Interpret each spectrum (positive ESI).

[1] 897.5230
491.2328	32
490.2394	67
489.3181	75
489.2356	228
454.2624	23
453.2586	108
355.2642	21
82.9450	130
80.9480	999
Not annotated. tR 4.3 min.

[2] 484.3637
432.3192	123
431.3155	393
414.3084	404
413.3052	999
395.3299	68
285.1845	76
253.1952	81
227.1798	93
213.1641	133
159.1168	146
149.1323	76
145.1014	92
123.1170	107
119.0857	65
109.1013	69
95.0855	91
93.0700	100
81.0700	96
Ion C27H50NO6+, likely [M+NH4]+ of C27H46O6; structure open. Class: Steroids and steroid derivatives. (p = 0.93). tR 4.3 min.
Peak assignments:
- m/z 81.0700 C6H9+
- m/z 93.0700 C7H9+
- m/z 95.0855 C7H11+
- m/z 109.1013 C8H13+
- m/z 119.0857 C9H11+
- m/z 123.1170 C9H15+
- m/z 145.1014 C11H13+
- m/z 149.1323 C11H17+
- m/z 159.1168 C12H15+
- m/z 213.1641 C16H21+
- m/z 227.1798 C17H23+
- m/z 253.1952 C19H25+
- m/z 413.3052 C27H41O3+
- m/z 431.3155 C27H43O4+
Chance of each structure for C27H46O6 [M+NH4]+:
- CC(CCC(O)C(C)C(=O)O)C1CCC2C3C(O)CC4CC(O)CCC4(C)C3CC(O)C12C: 13%
- CC(CCCC(C)(O)C(=O)O)C1CCC2C3C(O)CC4CC(O)CCC4(C)C3CC(O)C12C: 11%
- CC(CCC(O)C(C)C(=O)O)C1C(O)CC2C3C(O)CC4CC(O)CCC4(C)C3CCC21C: 3%
- not listed: 73%

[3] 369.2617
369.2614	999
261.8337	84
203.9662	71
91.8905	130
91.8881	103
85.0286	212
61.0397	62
Unassigned. tR 4.4 min.

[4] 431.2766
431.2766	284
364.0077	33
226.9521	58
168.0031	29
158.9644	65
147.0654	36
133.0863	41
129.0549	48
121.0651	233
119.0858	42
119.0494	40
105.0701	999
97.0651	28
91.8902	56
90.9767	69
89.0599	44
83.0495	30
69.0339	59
[M+Na]+ of C24H40O5: cholic acid, CC(CCC(=O)O)C1CCC2C3C(O)CC4CC(O)CCC4(C)C3CC(O)C12C, or an isomer much like it. Class: Steroids and steroid derivatives. Another ion of the same compound would help confirm this. (p = 0.90). tR 4.4 min.
Peak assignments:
- m/z 69.0339 C4H5O+
- m/z 105.0701 C8H9+
- m/z 119.0494 C8H7O+
- m/z 119.0858 C9H11+
- m/z 121.0651 C8H9O+
- m/z 129.0549 C6H9O3+
- m/z 431.2766 C24H40NaO5+ precursor

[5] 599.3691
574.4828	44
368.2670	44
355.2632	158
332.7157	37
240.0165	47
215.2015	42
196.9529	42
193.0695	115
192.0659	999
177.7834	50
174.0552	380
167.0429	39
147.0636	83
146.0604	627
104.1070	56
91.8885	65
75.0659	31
Ion C34H51N2O7+, likely [M+NH4]+ of C34H47NO7; structure open. Class: Steroids and steroid derivatives. (p = 0.95). tR 5.1 min.
Peak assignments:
- m/z 104.1070 C5H14NO+
- m/z 146.0604 C9H8NO+
- m/z 174.0552 C10H8NO2+
- m/z 192.0659 C10H10NO3+
- m/z 215.2015 C13H27O2+
- m/z 355.2632 C24H35O2+
Chance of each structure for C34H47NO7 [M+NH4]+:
- CC(CCC(=O)O)C1CCC2C3C(O)CC4CC(OC(=O)CC5C(=O)Nc6ccccc65)CCC4(C)C3CC(O)C12C (in silico): 15%
- not listed: 85%

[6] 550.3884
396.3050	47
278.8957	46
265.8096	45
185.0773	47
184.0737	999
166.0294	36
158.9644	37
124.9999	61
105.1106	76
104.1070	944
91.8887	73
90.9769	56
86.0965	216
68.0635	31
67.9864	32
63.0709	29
[M+H]+ of LPC 20:1, C28H56NO7P (rule-based lipid annotation). Double-bond position and branching are not determined. tR 5.9 min.
Peak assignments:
- m/z 86.0965 C5H12N+
- m/z 104.1070 C5H14NO+
- m/z 124.9999 C2H6O4P+
- m/z 184.0737 C5H15NO4P+

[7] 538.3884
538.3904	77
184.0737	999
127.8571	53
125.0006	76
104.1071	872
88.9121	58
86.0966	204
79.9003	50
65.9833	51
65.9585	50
Lipid: LPC 19:0 (C27H56NO7P, [M+H]+). tR 6.1 min.
Peak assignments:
- m/z 86.0966 C5H12N+
- m/z 104.1071 C5H14NO+
- m/z 125.0006 C2H6O4P+
- m/z 184.0737 C5H15NO4P+
- m/z 538.3904 C27H57NO7P+ precursor

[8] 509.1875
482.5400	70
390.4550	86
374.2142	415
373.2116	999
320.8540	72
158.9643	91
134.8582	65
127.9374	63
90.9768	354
No confident match or formula. tR 6.5 min.

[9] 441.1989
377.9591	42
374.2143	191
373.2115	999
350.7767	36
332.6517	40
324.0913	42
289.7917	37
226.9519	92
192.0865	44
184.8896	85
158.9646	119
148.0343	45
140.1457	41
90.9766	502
Unknown. tR 6.5 min.

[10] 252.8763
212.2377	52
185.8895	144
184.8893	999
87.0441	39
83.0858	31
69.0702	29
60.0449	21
No annotation. tR 6.8 min.

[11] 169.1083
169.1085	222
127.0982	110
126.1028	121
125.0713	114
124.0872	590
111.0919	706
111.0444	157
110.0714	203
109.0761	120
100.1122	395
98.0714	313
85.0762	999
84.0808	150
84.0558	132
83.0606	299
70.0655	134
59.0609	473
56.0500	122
Composition C7H13N4O+; not identified further. (p = 0.98). tR 7.4 min.
Peak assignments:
- m/z 56.0500 C3H6N+
- m/z 59.0609 C2H7N2+
- m/z 70.0655 C4H8N+
- m/z 83.0606 C4H7N2+
- m/z 84.0558 C3H6N3+
- m/z 84.0808 C5H10N+
- m/z 85.0762 C4H9N2+
- m/z 98.0714 C4H8N3+
- m/z 109.0761 C6H9N2+
- m/z 110.0714 C5H8N3+
- m/z 111.0919 C6H11N2+
- m/z 124.0872 C6H10N3+
- m/z 125.0713 C6H9N2O+
- m/z 126.1028 C6H12N3+
- m/z 127.0982 C5H11N4+
- m/z 169.1085 C7H13N4O+ precursor

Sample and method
Organism: Mus musculus
MS platform: Q Exactive
Study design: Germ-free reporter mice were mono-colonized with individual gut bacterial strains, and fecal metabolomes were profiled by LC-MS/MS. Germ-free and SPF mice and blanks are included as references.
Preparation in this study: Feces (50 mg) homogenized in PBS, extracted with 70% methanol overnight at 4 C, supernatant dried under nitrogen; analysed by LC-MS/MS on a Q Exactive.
Material: feces
Study: Mono-Colonized GF Reporter Mice
